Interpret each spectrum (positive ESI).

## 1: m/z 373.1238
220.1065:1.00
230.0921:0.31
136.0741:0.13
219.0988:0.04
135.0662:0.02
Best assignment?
Unknown. Retention time: 79 s.

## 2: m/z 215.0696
215.0700:1.00 "precursor"
187.0750:0.20 "C12H11O2+ (CO lost)"
197.0592:0.19 "C13H9O2+ (H2O lost)"
169.0646:0.11 "C12H9O+ (CH2O2 lost)"
159.0802:0.10 "C11H11O+ (C2O2 lost)"
141.0696:0.07 "C11H9+ (C2H2O3 lost)"
145.0643:0.06 "C10H9O+ (C3H2O2 lost)"
131.0854:0.06 "C10H11+ (C3O3 lost)"
187.1440:0.04
128.0616:0.04 "C10H8+•"
86.0964:0.03
101.0711:0.03
74.0601:0.02
97.0285:0.02 "C5H5O2+"
144.0570:0.01
131.0490:0.01 "C9H7O+ (C4H4O2 lost)"
69.0339:0.01 "C4H5O+"
63.0789:0.01
What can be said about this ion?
Level 4: C13H11O3+. Retention time: 80 s.

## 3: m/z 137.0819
137.0818:1.00 "precursor"
96.0554:0.49 "C4H6N3+ (C2H3N lost)"
56.9652:0.31
122.0585:0.29 "C5H6N4+•"
108.0556:0.18 "C5H6N3+ (CH3N lost)"
110.0712:0.18 "C5H8N3+ (HCN lost)"
69.0450:0.16 "C3H5N2+ (C3H4N2 lost)"
120.0555:0.16 "C6H6N3+ (NH3 lost)"
81.0700:0.14
93.0447:0.10 "C5H5N2+ (CH4N2 lost)"
91.0546:0.07
95.0853:0.07
93.0700:0.06
67.0544:0.06
92.0577:0.06
81.0446:0.06 "C4H5N2+ (C2H4N2 lost)"
122.0350:0.04
126.0653:0.04
83.0601:0.04 "C4H7N2+ (C2H2N2 lost)"
84.0943:0.03
87.9856:0.03
What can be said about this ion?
The ion is C6H9N4+. Retention time: 81 s.

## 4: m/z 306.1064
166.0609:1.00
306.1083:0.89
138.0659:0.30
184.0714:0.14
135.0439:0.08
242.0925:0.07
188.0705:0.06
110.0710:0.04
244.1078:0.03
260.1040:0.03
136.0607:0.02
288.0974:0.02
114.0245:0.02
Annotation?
No annotation. Retention time: 72 s.

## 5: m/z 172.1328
154.1224:1.00 "C9H16NO+ (H2O lost)"
109.1010:0.77 "C8H13+ (CH5NO2 lost)"
67.0545:0.65 "C5H7+"
56.0499:0.39 "C3H6N+"
172.1329:0.28 "precursor"
81.0700:0.25 "C6H9+ (C3H9NO2 lost)"
95.0854:0.24 "C7H11+ (C2H7NO2 lost)"
109.9585:0.22
137.0960:0.20 "C9H13O+ (H2O + NH3 lost)"
69.0701:0.19 "C5H9+"
119.0853:0.18 "C9H11+ (2 H2O + NH3 lost)"
136.1119:0.16 "C9H14N+ (2 H2O lost)"
126.1275:0.15 "C8H16N+ (CH2O2 lost)"
91.0543:0.12 "C7H7+ (C2H11NO2 lost)"
110.0963:0.11 "C7H12N+ (C2H6O2 lost)"
93.0699:0.09 "C7H9+ (C2H9NO2 lost)"
148.9687:0.07
57.0703:0.06 "C4H9+"
70.0654:0.06 "C4H8N+"
84.0806:0.06 "C5H10N+ (C4H8O2 lost)"
55.0547:0.05 "C4H7+"
111.1172:0.04
Annotation?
Ion C9H18NO2+, likely [M+H]+ of C9H17NO2; structure open. Retention time: 76 s.

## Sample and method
Source given for the study: environmental samples
Mass spectrometer: Q Exactive
Method: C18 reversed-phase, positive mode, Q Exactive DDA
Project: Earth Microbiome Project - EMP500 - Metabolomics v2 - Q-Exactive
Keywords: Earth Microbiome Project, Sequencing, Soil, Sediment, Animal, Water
